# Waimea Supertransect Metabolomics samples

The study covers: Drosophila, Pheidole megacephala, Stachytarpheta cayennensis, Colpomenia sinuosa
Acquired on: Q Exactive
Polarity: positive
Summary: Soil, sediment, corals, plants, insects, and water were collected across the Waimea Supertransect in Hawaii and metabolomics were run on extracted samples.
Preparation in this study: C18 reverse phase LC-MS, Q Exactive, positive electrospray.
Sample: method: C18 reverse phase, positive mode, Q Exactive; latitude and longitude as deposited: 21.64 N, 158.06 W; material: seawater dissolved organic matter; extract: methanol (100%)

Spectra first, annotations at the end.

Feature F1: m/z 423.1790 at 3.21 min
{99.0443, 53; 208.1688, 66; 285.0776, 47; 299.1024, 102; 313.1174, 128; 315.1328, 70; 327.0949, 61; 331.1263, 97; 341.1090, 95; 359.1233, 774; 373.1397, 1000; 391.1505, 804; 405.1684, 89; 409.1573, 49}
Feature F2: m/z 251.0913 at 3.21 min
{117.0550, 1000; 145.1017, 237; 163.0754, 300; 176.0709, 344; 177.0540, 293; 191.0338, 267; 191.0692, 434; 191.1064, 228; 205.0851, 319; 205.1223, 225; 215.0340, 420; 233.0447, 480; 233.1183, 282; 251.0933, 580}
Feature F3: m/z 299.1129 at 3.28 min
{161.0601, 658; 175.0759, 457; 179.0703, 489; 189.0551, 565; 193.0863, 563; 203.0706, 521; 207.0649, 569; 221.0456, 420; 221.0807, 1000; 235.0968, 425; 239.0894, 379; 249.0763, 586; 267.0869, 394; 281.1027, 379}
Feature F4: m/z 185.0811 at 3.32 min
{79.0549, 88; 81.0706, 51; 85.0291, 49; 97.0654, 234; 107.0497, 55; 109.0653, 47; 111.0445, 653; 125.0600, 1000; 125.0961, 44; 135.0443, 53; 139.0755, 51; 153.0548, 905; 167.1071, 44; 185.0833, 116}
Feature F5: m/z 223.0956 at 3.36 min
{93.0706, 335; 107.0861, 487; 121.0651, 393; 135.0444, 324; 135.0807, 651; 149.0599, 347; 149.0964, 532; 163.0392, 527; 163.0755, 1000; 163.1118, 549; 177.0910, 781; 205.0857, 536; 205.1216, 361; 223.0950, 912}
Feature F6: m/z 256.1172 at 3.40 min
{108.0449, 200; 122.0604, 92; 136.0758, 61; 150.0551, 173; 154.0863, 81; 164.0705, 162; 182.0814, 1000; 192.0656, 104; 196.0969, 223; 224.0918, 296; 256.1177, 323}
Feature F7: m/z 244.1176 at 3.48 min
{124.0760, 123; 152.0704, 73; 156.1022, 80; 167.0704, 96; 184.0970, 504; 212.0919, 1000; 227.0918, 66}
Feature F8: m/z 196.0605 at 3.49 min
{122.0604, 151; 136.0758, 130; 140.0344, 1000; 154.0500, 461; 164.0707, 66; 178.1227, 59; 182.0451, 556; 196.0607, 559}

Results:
F1 (423.1790): Not annotated.
F2 (251.0913): Composition C13H15O5+; not identified further. (p = 0.99).
Annotated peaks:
251.0933 C13H15O5+ precursor
191.0338 C10H7O4+ (loss of C3H8O)
163.0754 C10H11O2+ (loss of C3H4O3)
145.1017 C11H13+ (loss of C2H2O5)
117.0550 C5H9O3+ (loss of C8H6O2)
Possible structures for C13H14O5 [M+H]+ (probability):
Citrinin, CC1=C2C(=COC(C)C2C)C(=O)C(C(=O)O)=C1O, p=0.25
3-(2-hydroxyethyl)-6,7-dimethoxyisochromen-1-one, COc1cc2cc(CCO)oc(=O)c2cc1OC, p=0.03
something else, p=0.72
F3 (299.1129): C14H19O7+; most likely C14H18O7 as [M+H]+. No structure assigned.
Annotated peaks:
281.1027 C14H17O6+ (loss of H2O)
267.0869 C13H15O6+ (loss of CH4O)
249.0763 C13H13O5+ (loss of CH6O2)
235.0968 C13H15O4+ (loss of CH2O2 + H2O)
221.0807 C12H13O4+ (loss of C2H6O3)
221.0456 C11H9O5+ (loss of C3H10O2)
207.0649 C11H11O4+ (loss of C3H8O3)
203.0706 C12H11O3+ (loss of C2H8O4)
193.0863 C11H13O3+ (loss of C3H6O4)
189.0551 C11H9O3+ (loss of C3H10O4)
179.0703 C10H11O3+ (loss of C4H8O4)
175.0759 C11H11O2+ (loss of C3H8O5)
161.0601 C10H9O2+ (loss of C4H10O5)
F4 (185.0811): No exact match. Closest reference: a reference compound, COCC(=O)c1c(O)cc(O)cc1O ([M+H]+ 199.0601), shifted by -13.9793 (+H2 -O). That gives C9H12O4 ([M+H]+). The link is tentative.
Annotated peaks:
185.0833 C9H13O4+ precursor
153.0548 C8H9O3+ (loss of CH4O)
139.0755 C8H11O2+ (loss of CH2O2)
135.0443 C8H7O2+ (loss of CH6O2)
125.0600 C7H9O2+ (loss of C2H4O2)
111.0445 C6H7O2+ (loss of C3H6O2)
109.0653 C7H9O+ (loss of C2H4O3)
107.0497 C7H7O+ (loss of C2H6O3)
97.0654 C6H9O+ (loss of C3H4O3)
79.0549 C6H7+ (loss of C3H6O4)
F5 (223.0956): Composition C10H16NaO4+; not identified further.
Annotated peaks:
223.0950 C10H16NaO4+ precursor
163.0755 C10H11O2+ (loss of H5NaO2)
149.0964 C10H13O+ (loss of H3NaO3)
149.0599 C9H9O2+ (loss of CH7NaO2)
135.0807 C9H11O+ (loss of CH5NaO3)
135.0444 C8H7O2+ (loss of C2H9NaO2)
121.0651 C8H9O+ (loss of C2H7NaO3)
107.0861 C8H11+ (loss of C2H5NaO4)
93.0706 C7H9+ (loss of C3H7NaO4)
F6 (256.1172): Composition C12H18NO5+; not identified further. (p = 1.00).
Annotated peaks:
256.1177 C12H18NO5+ precursor
224.0918 C11H14NO4+ (loss of CH4O)
196.0969 C10H14NO3+ (loss of C2H4O2)
192.0656 C10H10NO3+ (loss of C2H8O2)
182.0814 C9H12NO3+ (loss of C3H6O2)
164.0705 C9H10NO2+ (loss of C3H8O3)
154.0863 C8H12NO2+ (loss of C4H6O3)
150.0551 C8H8NO2+ (loss of C4H10O3)
136.0758 C8H10NO+ (loss of C4H8O4)
122.0604 C7H8NO+ (loss of C5H10O4)
108.0449 C6H6NO+ (loss of C6H12O4)
F7 (244.1176): C11H18NO5+; most likely C11H17NO5 as [M+H]+. No structure assigned. Class: Carboxylic acids and derivatives. (p = 0.95).
Annotated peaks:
227.0918 C11H15O5+ (loss of NH3)
212.0919 C10H14NO4+ (loss of CH4O)
184.0970 C9H14NO3+ (loss of C2H4O2)
167.0704 C9H11O3+ (loss of C2H7NO2)
156.1022 C8H14NO2+ (loss of C3H4O3)
152.0704 C8H10NO2+ (loss of C3H8O3)
124.0760 C7H10NO+ (loss of C4H8O4)
F8 (196.0605): C9H10NO4+; most likely C9H9NO4 as [M+H]+. No structure assigned. Class: Pyridines and derivatives. (p = 0.97).
Annotated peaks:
196.0607 C9H10NO4+ precursor
182.0451 C8H8NO4+ (loss of CH2)
154.0500 C7H8NO3+ (loss of C2H2O)
140.0344 C6H6NO3+ (loss of C3H4O)
122.0604 C7H8NO+ (loss of C2H2O3)
Possible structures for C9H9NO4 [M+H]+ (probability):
COC(=O)c1cccc(C(=O)OC)n1, p=0.20
something else, p=0.80
